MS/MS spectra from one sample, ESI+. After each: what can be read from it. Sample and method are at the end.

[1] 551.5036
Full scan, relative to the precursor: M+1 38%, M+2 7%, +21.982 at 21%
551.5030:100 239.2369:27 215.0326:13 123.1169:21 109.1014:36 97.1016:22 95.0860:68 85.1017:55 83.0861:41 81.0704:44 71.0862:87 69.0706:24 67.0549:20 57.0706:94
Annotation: Composition C35H67O4+; not identified further. (p = 1.00). RT 14.6 min.
Peaks:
  m/z 57.0706 C4H9+
  m/z 67.0549 C5H7+
  m/z 69.0706 C5H9+
  m/z 71.0862 C5H11+
  m/z 81.0704 C6H9+
  m/z 83.0861 C6H11+
  m/z 85.1017 C6H13+
  m/z 95.0860 C7H11+
  m/z 97.1016 C7H13+
  m/z 109.1014 C8H13+
  m/z 123.1169 C9H15+
  m/z 239.2369 C16H31O+
  m/z 551.5030 C35H67O4+ (precursor)

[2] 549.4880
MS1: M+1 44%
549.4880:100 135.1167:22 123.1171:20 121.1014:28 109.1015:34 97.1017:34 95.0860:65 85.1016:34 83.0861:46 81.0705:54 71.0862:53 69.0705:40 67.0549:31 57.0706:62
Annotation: Composition C35H65O4+; not identified further. (p = 1.00). RT 14.6 min.
Peaks:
  m/z 57.0706 C4H9+
  m/z 67.0549 C5H7+
  m/z 69.0705 C5H9+
  m/z 71.0862 C5H11+
  m/z 81.0705 C6H9+
  m/z 83.0861 C6H11+
  m/z 85.1016 C6H13+
  m/z 95.0860 C7H11+
  m/z 97.1017 C7H13+
  m/z 109.1015 C8H13+
  m/z 121.1014 C9H13+
  m/z 123.1171 C9H15+
  m/z 135.1167 C10H15+
  m/z 549.4880 C35H65O4+ (precursor)

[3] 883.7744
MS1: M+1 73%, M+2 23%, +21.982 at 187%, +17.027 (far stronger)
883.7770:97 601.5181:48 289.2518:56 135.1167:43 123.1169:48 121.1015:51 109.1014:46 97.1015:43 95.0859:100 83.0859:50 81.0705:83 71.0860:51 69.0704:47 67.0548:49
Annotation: Ion C57H103O6+, likely [M+H]+ of C57H102O6; structure open. Class: Glycerolipids. (p = 0.95). RT 14.6 min.
Peaks:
  m/z 67.0548 C5H7+
  m/z 69.0704 C5H9+
  m/z 71.0860 C5H11+
  m/z 81.0705 C6H9+
  m/z 83.0859 C6H11+
  m/z 95.0859 C7H11+
  m/z 97.1015 C7H13+
  m/z 109.1014 C8H13+
  m/z 121.1015 C9H13+
  m/z 123.1169 C9H15+
  m/z 135.1167 C10H15+
  m/z 883.7770 C57H103O6+ (precursor)

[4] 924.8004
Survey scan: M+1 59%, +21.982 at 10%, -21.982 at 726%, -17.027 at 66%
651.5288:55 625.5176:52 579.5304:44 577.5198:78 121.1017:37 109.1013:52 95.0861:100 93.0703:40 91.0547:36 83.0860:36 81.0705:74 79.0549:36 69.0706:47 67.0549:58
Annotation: Composition C59H106NO6+; not identified further. Class: Glycerolipids. (p = 1.00). RT 14.6 min.
Peaks:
  m/z 67.0549 C5H7+
  m/z 69.0706 C5H9+
  m/z 79.0549 C6H7+
  m/z 81.0705 C6H9+
  m/z 83.0860 C6H11+
  m/z 91.0547 C7H7+
  m/z 93.0703 C7H9+
  m/z 95.0861 C7H11+
  m/z 109.1013 C8H13+
  m/z 121.1017 C9H13+
  m/z 577.5198 C37H69O4+

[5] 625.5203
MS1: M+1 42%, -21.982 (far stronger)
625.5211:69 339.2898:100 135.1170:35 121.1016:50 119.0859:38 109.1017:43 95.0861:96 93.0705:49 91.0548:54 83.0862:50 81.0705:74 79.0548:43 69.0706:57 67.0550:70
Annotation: Ion C41H69O4+, likely [M+H-H2O]+ of C41H70O5; structure open. (p = 0.91). RT 14.6 min.
Peaks:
  m/z 67.0550 C5H7+
  m/z 69.0706 C5H9+
  m/z 79.0548 C6H7+
  m/z 81.0705 C6H9+
  m/z 83.0862 C6H11+
  m/z 91.0548 C7H7+
  m/z 93.0705 C7H9+
  m/z 95.0861 C7H11+
  m/z 109.1017 C8H13+
  m/z 119.0859 C9H11+
  m/z 121.1016 C9H13+
  m/z 135.1170 C10H15+
  m/z 339.2898 C21H39O3+
  m/z 625.5211 C41H69O4+ (precursor)

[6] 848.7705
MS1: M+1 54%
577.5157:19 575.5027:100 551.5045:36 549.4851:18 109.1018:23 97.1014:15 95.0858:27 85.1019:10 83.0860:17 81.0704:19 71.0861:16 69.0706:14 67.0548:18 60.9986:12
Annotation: Level 3: TG 50:2 | C53H98O6 | [M+NH4]+. RT 14.6 min.
Peaks:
  m/z 67.0548 C5H7+
  m/z 69.0706 C5H9+
  m/z 71.0861 C5H11+
  m/z 81.0704 C6H9+
  m/z 83.0860 C6H11+
  m/z 85.1019 C6H13+
  m/z 95.0858 C7H11+
  m/z 97.1014 C7H13+
  m/z 109.1018 C8H13+
  m/z 551.5045 C35H67O4+

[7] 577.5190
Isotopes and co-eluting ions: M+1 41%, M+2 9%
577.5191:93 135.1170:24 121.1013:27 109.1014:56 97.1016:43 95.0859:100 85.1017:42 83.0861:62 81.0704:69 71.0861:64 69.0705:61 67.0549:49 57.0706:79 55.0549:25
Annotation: Composition C37H69O4+; not identified further. (p = 1.00). RT 14.7 min.
Peaks:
  m/z 55.0549 C4H7+
  m/z 57.0706 C4H9+
  m/z 67.0549 C5H7+
  m/z 69.0705 C5H9+
  m/z 71.0861 C5H11+
  m/z 81.0704 C6H9+
  m/z 83.0861 C6H11+
  m/z 85.1017 C6H13+
  m/z 95.0859 C7H11+
  m/z 97.1016 C7H13+
  m/z 109.1014 C8H13+
  m/z 121.1013 C9H13+
  m/z 135.1170 C10H15+
  m/z 577.5191 C37H69O4+ (precursor)

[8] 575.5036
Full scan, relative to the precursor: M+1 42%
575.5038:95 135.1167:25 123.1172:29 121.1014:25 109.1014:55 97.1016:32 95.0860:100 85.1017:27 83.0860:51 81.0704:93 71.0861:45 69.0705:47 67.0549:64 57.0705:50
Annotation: Composition C37H67O4+; not identified further. (p = 1.00). RT 14.7 min.
Peaks:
  m/z 57.0705 C4H9+
  m/z 67.0549 C5H7+
  m/z 69.0705 C5H9+
  m/z 71.0861 C5H11+
  m/z 81.0704 C6H9+
  m/z 83.0860 C6H11+
  m/z 85.1017 C6H13+
  m/z 95.0860 C7H11+
  m/z 97.1016 C7H13+
  m/z 109.1014 C8H13+
  m/z 121.1014 C9H13+
  m/z 123.1172 C9H15+
  m/z 135.1167 C10H15+
  m/z 575.5038 C37H67O4+ (precursor)

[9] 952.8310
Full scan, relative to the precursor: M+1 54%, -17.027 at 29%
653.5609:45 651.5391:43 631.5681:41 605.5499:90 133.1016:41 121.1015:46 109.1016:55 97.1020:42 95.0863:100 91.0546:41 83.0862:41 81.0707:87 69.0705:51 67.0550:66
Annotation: Composition C61H110NO6+; not identified further. (p = 1.00). RT 14.7 min.
Peaks:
  m/z 67.0550 C5H7+
  m/z 69.0705 C5H9+
  m/z 81.0707 C6H9+
  m/z 83.0862 C6H11+
  m/z 91.0546 C7H7+
  m/z 95.0863 C7H11+
  m/z 97.1020 C7H13+
  m/z 109.1016 C8H13+
  m/z 121.1015 C9H13+
  m/z 133.1016 C10H13+
  m/z 631.5681 C41H75O4+
  m/z 651.5391 C43H71O4+

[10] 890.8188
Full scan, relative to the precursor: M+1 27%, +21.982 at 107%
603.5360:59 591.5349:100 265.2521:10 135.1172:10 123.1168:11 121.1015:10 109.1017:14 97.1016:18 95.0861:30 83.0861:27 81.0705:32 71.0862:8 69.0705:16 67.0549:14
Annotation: Lipid: TG 53:2 (C56H104O6, [M+NH4]+). RT 14.8 min.
Peaks:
  m/z 67.0549 C5H7+
  m/z 69.0705 C5H9+
  m/z 71.0862 C5H11+
  m/z 81.0705 C6H9+
  m/z 83.0861 C6H11+
  m/z 95.0861 C7H11+
  m/z 97.1016 C7H13+
  m/z 109.1017 C8H13+
  m/z 121.1015 C9H13+
  m/z 123.1168 C9H15+
  m/z 135.1172 C10H15+
  m/z 591.5349 C38H71O4+
  m/z 603.5360 C39H71O4+

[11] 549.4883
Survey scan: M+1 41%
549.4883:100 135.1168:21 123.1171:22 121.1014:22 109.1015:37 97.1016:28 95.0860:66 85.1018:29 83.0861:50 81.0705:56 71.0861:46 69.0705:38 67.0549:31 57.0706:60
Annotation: Ion C35H65O4+, likely [M+H-H2O]+ of C35H66O5; structure open. (p = 0.97). RT 14.8 min.
Peaks:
  m/z 57.0706 C4H9+
  m/z 67.0549 C5H7+
  m/z 69.0705 C5H9+
  m/z 71.0861 C5H11+
  m/z 81.0705 C6H9+
  m/z 83.0861 C6H11+
  m/z 85.1018 C6H13+
  m/z 95.0860 C7H11+
  m/z 97.1016 C7H13+
  m/z 109.1015 C8H13+
  m/z 121.1014 C9H13+
  m/z 123.1171 C9H15+
  m/z 135.1168 C10H15+
  m/z 549.4883 C35H65O4+ (precursor)

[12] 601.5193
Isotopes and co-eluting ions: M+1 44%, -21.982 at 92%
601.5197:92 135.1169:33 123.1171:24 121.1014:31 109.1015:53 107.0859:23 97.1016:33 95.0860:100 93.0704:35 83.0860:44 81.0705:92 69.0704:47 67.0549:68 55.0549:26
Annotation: Composition C39H69O4+; not identified further. (p = 0.99). RT 14.8 min.
Peaks:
  m/z 55.0549 C4H7+
  m/z 67.0549 C5H7+
  m/z 69.0704 C5H9+
  m/z 81.0705 C6H9+
  m/z 83.0860 C6H11+
  m/z 93.0704 C7H9+
  m/z 95.0860 C7H11+
  m/z 97.1016 C7H13+
  m/z 107.0859 C8H11+
  m/z 109.1015 C8H13+
  m/z 121.1014 C9H13+
  m/z 123.1171 C9H15+
  m/z 135.1169 C10H15+
  m/z 601.5197 C39H69O4+ (precursor)

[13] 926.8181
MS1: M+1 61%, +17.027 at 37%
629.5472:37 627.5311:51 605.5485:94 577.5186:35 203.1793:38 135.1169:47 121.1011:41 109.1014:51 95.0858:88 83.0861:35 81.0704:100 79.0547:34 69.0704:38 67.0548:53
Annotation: Best ion formula, uncertain: C59H108NO6+. RT 14.8 min.
Peaks:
  m/z 67.0548 C5H7+
  m/z 69.0704 C5H9+
  m/z 79.0547 C6H7+
  m/z 81.0704 C6H9+
  m/z 83.0861 C6H11+
  m/z 95.0858 C7H11+
  m/z 109.1014 C8H13+
  m/z 121.1011 C9H13+
  m/z 135.1169 C10H15+
  m/z 203.1793 C15H23+

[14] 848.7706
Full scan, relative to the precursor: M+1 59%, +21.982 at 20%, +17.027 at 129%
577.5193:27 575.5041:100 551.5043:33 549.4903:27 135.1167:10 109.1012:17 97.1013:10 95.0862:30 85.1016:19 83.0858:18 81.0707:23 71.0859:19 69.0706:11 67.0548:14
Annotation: Level 3: TG 50:2 | C53H98O6 | [M+NH4]+. Only the total of carbons and double bonds is known. RT 14.8 min.
Peaks:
  m/z 67.0548 C5H7+
  m/z 69.0706 C5H9+
  m/z 71.0859 C5H11+
  m/z 81.0707 C6H9+
  m/z 83.0858 C6H11+
  m/z 85.1016 C6H13+
  m/z 95.0862 C7H11+
  m/z 97.1013 C7H13+
  m/z 109.1012 C8H13+
  m/z 135.1167 C10H15+
  m/z 549.4903 C35H65O4+
  m/z 551.5043 C35H67O4+
  m/z 575.5041 C37H67O4+
  m/z 577.5193 C37H69O4+

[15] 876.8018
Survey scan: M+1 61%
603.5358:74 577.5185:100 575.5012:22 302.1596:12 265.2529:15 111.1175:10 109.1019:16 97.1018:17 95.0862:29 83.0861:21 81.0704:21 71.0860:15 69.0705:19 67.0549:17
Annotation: triacylglycerol; TG 52:2; C55H102O6; [M+NH4]+. RT 14.9 min.
Peaks:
  m/z 67.0549 C5H7+
  m/z 69.0705 C5H9+
  m/z 71.0860 C5H11+
  m/z 81.0704 C6H9+
  m/z 83.0861 C6H11+
  m/z 95.0862 C7H11+
  m/z 97.1018 C7H13+
  m/z 109.1019 C8H13+
  m/z 111.1175 C8H15+
  m/z 265.2529 C18H33O+
  m/z 603.5358 C39H71O4+

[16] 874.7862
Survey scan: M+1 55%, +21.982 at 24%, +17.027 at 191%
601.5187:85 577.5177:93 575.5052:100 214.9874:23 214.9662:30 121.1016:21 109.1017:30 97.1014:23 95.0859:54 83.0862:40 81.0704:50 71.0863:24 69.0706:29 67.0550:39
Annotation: Level 3: TG 52:3 | C55H100O6 | [M+NH4]+. RT 14.9 min.
Peaks:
  m/z 67.0550 C5H7+
  m/z 69.0706 C5H9+
  m/z 71.0863 C5H11+
  m/z 81.0704 C6H9+
  m/z 83.0862 C6H11+
  m/z 95.0859 C7H11+
  m/z 97.1014 C7H13+
  m/z 109.1017 C8H13+
  m/z 121.1016 C9H13+
  m/z 575.5052 C37H67O4+

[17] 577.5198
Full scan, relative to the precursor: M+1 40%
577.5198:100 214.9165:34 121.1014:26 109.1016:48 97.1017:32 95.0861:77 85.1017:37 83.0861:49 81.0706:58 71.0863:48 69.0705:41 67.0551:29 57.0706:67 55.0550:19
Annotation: Composition C37H69O4+; not identified further. (p = 1.00). RT 14.9 min.
Peaks:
  m/z 55.0550 C4H7+
  m/z 57.0706 C4H9+
  m/z 67.0551 C5H7+
  m/z 69.0705 C5H9+
  m/z 71.0863 C5H11+
  m/z 81.0706 C6H9+
  m/z 83.0861 C6H11+
  m/z 85.1017 C6H13+
  m/z 95.0861 C7H11+
  m/z 97.1017 C7H13+
  m/z 109.1016 C8H13+
  m/z 121.1014 C9H13+
  m/z 577.5198 C37H69O4+ (precursor)

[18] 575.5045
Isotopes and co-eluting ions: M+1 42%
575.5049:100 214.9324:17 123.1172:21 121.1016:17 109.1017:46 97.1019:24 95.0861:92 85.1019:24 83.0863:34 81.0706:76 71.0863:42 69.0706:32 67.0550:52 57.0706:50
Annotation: Composition C37H67O4+; not identified further. (p = 1.00). RT 14.9 min.
Peaks:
  m/z 57.0706 C4H9+
  m/z 67.0550 C5H7+
  m/z 69.0706 C5H9+
  m/z 71.0863 C5H11+
  m/z 81.0706 C6H9+
  m/z 83.0863 C6H11+
  m/z 85.1019 C6H13+
  m/z 95.0861 C7H11+
  m/z 97.1019 C7H13+
  m/z 109.1017 C8H13+
  m/z 121.1016 C9H13+
  m/z 123.1172 C9H15+
  m/z 575.5049 C37H67O4+ (precursor)

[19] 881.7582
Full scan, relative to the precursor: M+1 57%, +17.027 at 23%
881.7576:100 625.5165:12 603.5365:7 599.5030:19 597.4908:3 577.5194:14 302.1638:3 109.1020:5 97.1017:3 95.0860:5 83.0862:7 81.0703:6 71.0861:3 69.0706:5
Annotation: Ion C55H102NaO6+, likely [M+Na]+ of C55H102O6; structure open. (p = 0.92). RT 14.9 min.
Peaks:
  m/z 69.0706 C5H9+
  m/z 71.0861 C5H11+
  m/z 81.0703 C6H9+
  m/z 83.0862 C6H11+
  m/z 95.0860 C7H11+
  m/z 97.1017 C7H13+
  m/z 109.1020 C8H13+
  m/z 599.5030 C37H68NaO4+
  m/z 625.5165 C39H70NaO4+
  m/z 881.7576 C55H102NaO6+ (precursor)

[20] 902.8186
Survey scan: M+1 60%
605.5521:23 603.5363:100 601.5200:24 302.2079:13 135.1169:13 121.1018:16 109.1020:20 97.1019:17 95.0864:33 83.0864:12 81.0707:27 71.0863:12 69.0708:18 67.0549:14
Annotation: triacylglycerol; TG 54:3; C57H104O6; [M+NH4]+. RT 15.0 min.
Peaks:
  m/z 67.0549 C5H7+
  m/z 69.0708 C5H9+
  m/z 71.0863 C5H11+
  m/z 81.0707 C6H9+
  m/z 83.0864 C6H11+
  m/z 95.0864 C7H11+
  m/z 97.1019 C7H13+
  m/z 109.1020 C8H13+
  m/z 121.1018 C9H13+
  m/z 135.1169 C10H15+
  m/z 601.5200 C39H69O4+
  m/z 603.5363 C39H71O4+
  m/z 605.5521 C39H73O4+

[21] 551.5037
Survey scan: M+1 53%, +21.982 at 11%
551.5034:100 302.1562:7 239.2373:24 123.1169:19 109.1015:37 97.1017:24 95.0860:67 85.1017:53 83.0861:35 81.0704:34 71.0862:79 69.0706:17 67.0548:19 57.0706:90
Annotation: Composition C35H67O4+; not identified further. Class: Glycerolipids. (p = 1.00). RT 15.0 min.
Peaks:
  m/z 57.0706 C4H9+
  m/z 67.0548 C5H7+
  m/z 69.0706 C5H9+
  m/z 71.0862 C5H11+
  m/z 81.0704 C6H9+
  m/z 83.0861 C6H11+
  m/z 85.1017 C6H13+
  m/z 95.0860 C7H11+
  m/z 97.1017 C7H13+
  m/z 109.1015 C8H13+
  m/z 123.1169 C9H15+
  m/z 239.2373 C16H31O+
  m/z 551.5034 C35H67O4+ (precursor)

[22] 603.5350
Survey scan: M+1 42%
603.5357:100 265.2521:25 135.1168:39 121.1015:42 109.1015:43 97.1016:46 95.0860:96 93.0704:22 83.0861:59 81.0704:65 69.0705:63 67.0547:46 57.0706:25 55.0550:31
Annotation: Composition C39H71O4+; not identified further. (p = 1.00). RT 15.0 min.
Peaks:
  m/z 55.0550 C4H7+
  m/z 57.0706 C4H9+
  m/z 67.0547 C5H7+
  m/z 69.0705 C5H9+
  m/z 81.0704 C6H9+
  m/z 83.0861 C6H11+
  m/z 93.0704 C7H9+
  m/z 95.0860 C7H11+
  m/z 97.1016 C7H13+
  m/z 109.1015 C8H13+
  m/z 121.1015 C9H13+
  m/z 135.1168 C10H15+
  m/z 603.5357 C39H71O4+ (precursor)

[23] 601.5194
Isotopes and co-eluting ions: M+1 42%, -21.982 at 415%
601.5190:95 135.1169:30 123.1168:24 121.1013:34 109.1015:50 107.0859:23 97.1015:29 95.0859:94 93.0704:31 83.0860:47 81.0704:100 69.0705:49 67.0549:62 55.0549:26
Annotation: Composition C39H69O4+; not identified further. (p = 0.99) Possibly an in-source product of scan 20. RT 15.0 min.
Peaks:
  m/z 55.0549 C4H7+
  m/z 67.0549 C5H7+
  m/z 69.0705 C5H9+
  m/z 81.0704 C6H9+
  m/z 83.0860 C6H11+
  m/z 93.0704 C7H9+
  m/z 95.0859 C7H11+
  m/z 97.1015 C7H13+
  m/z 107.0859 C8H11+
  m/z 109.1015 C8H13+
  m/z 121.1013 C9H13+
  m/z 123.1168 C9H15+
  m/z 135.1169 C10H15+
  m/z 601.5190 C39H69O4+ (precursor)

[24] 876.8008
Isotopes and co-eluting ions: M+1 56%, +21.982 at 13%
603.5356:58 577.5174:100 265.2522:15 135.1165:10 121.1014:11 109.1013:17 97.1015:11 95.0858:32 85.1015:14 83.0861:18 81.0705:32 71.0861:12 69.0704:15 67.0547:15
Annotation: triacylglycerol; TG 52:2; C55H102O6; [M+NH4]+. RT 15.1 min.
Peaks:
  m/z 67.0547 C5H7+
  m/z 69.0704 C5H9+
  m/z 71.0861 C5H11+
  m/z 81.0705 C6H9+
  m/z 83.0861 C6H11+
  m/z 85.1015 C6H13+
  m/z 95.0858 C7H11+
  m/z 97.1015 C7H13+
  m/z 109.1013 C8H13+
  m/z 121.1014 C9H13+
  m/z 135.1165 C10H15+
  m/z 603.5356 C39H71O4+

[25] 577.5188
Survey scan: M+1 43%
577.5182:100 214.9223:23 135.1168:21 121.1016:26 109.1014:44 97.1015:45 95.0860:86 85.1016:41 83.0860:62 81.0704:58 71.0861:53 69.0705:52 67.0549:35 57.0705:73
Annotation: Composition C37H69O4+; not identified further. (p = 1.00). RT 15.1 min.
Peaks:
  m/z 57.0705 C4H9+
  m/z 67.0549 C5H7+
  m/z 69.0705 C5H9+
  m/z 71.0861 C5H11+
  m/z 81.0704 C6H9+
  m/z 83.0860 C6H11+
  m/z 85.1016 C6H13+
  m/z 95.0860 C7H11+
  m/z 97.1015 C7H13+
  m/z 109.1014 C8H13+
  m/z 121.1016 C9H13+
  m/z 135.1168 C10H15+
  m/z 577.5182 C37H69O4+ (precursor)

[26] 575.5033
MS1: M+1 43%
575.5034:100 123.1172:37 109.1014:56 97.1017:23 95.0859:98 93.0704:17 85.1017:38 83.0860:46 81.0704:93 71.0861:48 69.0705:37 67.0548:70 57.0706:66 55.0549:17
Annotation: Composition C37H67O4+; not identified further. Class: Glycerolipids. (p = 1.00). RT 15.1 min.
Peaks:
  m/z 55.0549 C4H7+
  m/z 57.0706 C4H9+
  m/z 67.0548 C5H7+
  m/z 69.0705 C5H9+
  m/z 71.0861 C5H11+
  m/z 81.0704 C6H9+
  m/z 83.0860 C6H11+
  m/z 85.1017 C6H13+
  m/z 93.0704 C7H9+
  m/z 95.0859 C7H11+
  m/z 97.1017 C7H13+
  m/z 109.1014 C8H13+
  m/z 123.1172 C9H15+
  m/z 575.5034 C37H67O4+ (precursor)

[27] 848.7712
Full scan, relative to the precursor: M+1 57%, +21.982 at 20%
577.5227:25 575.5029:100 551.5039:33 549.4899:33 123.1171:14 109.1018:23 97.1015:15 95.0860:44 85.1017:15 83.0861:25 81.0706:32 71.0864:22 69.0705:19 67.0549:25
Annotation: Level 3: TG 50:2 | C53H98O6 | [M+NH4]+. RT 15.1 min.
Peaks:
  m/z 67.0549 C5H7+
  m/z 69.0705 C5H9+
  m/z 71.0864 C5H11+
  m/z 81.0706 C6H9+
  m/z 83.0861 C6H11+
  m/z 85.1017 C6H13+
  m/z 95.0860 C7H11+
  m/z 97.1015 C7H13+
  m/z 109.1018 C8H13+
  m/z 123.1171 C9H15+
  m/z 549.4899 C35H65O4+
  m/z 551.5039 C35H67O4+
  m/z 577.5227 C37H69O4+

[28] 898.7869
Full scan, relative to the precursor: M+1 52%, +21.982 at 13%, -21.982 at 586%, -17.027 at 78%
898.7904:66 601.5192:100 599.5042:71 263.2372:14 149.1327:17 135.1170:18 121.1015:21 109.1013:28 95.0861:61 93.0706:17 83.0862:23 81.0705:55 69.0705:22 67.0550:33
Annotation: Level 3: TG 54:5 | C57H100O6 | [M+NH4]+. RT 15.1 min.
Peaks:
  m/z 67.0550 C5H7+
  m/z 69.0705 C5H9+
  m/z 81.0705 C6H9+
  m/z 83.0862 C6H11+
  m/z 93.0706 C7H9+
  m/z 95.0861 C7H11+
  m/z 109.1013 C8H13+
  m/z 121.1015 C9H13+
  m/z 135.1170 C10H15+
  m/z 149.1327 C11H17+
  m/z 263.2372 C18H31O+
  m/z 599.5042 C39H67O4+
  m/z 601.5192 C39H69O4+
  m/z 898.7904 C57H104NO6+ (precursor)

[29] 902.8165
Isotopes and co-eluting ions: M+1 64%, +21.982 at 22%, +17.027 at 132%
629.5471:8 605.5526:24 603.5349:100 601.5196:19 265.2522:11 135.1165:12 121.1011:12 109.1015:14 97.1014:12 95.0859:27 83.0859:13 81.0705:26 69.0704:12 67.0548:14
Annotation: Level 3: TG 54:3 | C57H104O6 | [M+NH4]+. Sum composition; the individual chains are not resolved. RT 15.1 min.
Peaks:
  m/z 67.0548 C5H7+
  m/z 69.0704 C5H9+
  m/z 81.0705 C6H9+
  m/z 83.0859 C6H11+
  m/z 95.0859 C7H11+
  m/z 97.1014 C7H13+
  m/z 109.1015 C8H13+
  m/z 121.1011 C9H13+
  m/z 135.1165 C10H15+
  m/z 601.5196 C39H69O4+
  m/z 603.5349 C39H71O4+
  m/z 605.5526 C39H73O4+

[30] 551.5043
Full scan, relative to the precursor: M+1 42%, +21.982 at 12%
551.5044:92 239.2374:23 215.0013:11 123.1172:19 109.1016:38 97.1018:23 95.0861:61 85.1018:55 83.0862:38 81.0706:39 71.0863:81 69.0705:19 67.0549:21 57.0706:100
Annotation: Composition C35H67O4+; not identified further. (p = 1.00). RT 15.2 min.
Peaks:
  m/z 57.0706 C4H9+
  m/z 67.0549 C5H7+
  m/z 69.0705 C5H9+
  m/z 71.0863 C5H11+
  m/z 81.0706 C6H9+
  m/z 83.0862 C6H11+
  m/z 85.1018 C6H13+
  m/z 95.0861 C7H11+
  m/z 97.1018 C7H13+
  m/z 109.1016 C8H13+
  m/z 123.1172 C9H15+
  m/z 239.2374 C16H31O+
  m/z 551.5044 C35H67O4+ (precursor)

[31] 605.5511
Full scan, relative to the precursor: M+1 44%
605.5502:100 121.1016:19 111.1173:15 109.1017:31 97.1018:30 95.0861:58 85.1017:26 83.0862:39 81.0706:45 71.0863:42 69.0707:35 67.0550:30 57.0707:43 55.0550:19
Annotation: Best ion formula, uncertain: C39H73O4+. Class: Glycerolipids. (p = 0.83). RT 15.2 min.
Peaks:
  m/z 55.0550 C4H7+
  m/z 57.0707 C4H9+
  m/z 67.0550 C5H7+
  m/z 69.0707 C5H9+
  m/z 71.0863 C5H11+
  m/z 81.0706 C6H9+
  m/z 83.0862 C6H11+
  m/z 85.1017 C6H13+
  m/z 95.0861 C7H11+
  m/z 97.1018 C7H13+
  m/z 109.1017 C8H13+
  m/z 111.1173 C8H15+
  m/z 121.1016 C9H13+
  m/z 605.5502 C39H73O4+ (precursor)

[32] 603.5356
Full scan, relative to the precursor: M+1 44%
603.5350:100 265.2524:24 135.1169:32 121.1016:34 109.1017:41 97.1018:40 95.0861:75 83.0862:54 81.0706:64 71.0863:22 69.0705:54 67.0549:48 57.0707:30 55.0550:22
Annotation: Composition C39H71O4+; not identified further. (p = 1.00). RT 15.2 min.
Peaks:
  m/z 55.0550 C4H7+
  m/z 57.0707 C4H9+
  m/z 67.0549 C5H7+
  m/z 69.0705 C5H9+
  m/z 71.0863 C5H11+
  m/z 81.0706 C6H9+
  m/z 83.0862 C6H11+
  m/z 95.0861 C7H11+
  m/z 97.1018 C7H13+
  m/z 109.1017 C8H13+
  m/z 121.1016 C9H13+
  m/z 135.1169 C10H15+
  m/z 603.5350 C39H71O4+ (precursor)

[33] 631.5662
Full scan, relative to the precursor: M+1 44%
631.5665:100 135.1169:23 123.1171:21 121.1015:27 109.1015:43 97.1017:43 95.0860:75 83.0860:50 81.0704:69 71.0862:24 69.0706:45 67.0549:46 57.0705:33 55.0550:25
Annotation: Composition C41H75O4+; not identified further. (p = 0.97). RT 15.2 min.
Peaks:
  m/z 55.0550 C4H7+
  m/z 57.0705 C4H9+
  m/z 67.0549 C5H7+
  m/z 69.0706 C5H9+
  m/z 71.0862 C5H11+
  m/z 81.0704 C6H9+
  m/z 83.0860 C6H11+
  m/z 95.0860 C7H11+
  m/z 97.1017 C7H13+
  m/z 109.1015 C8H13+
  m/z 121.1015 C9H13+
  m/z 123.1171 C9H15+
  m/z 135.1169 C10H15+
  m/z 631.5665 C41H75O4+ (precursor)

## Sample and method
Species: Mus musculus
Instrument: Thermo Q Exactive HF-X Orbitrap
Genotype: p53 K316P mutant
Material: liver
Strain: C57BL/6J
Method: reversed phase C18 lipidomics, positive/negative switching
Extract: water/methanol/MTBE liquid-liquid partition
This injection: chromatography: Reversed phase; Acquity BEH C18 (100 x 2.1mm, 1.7um)
Dataset: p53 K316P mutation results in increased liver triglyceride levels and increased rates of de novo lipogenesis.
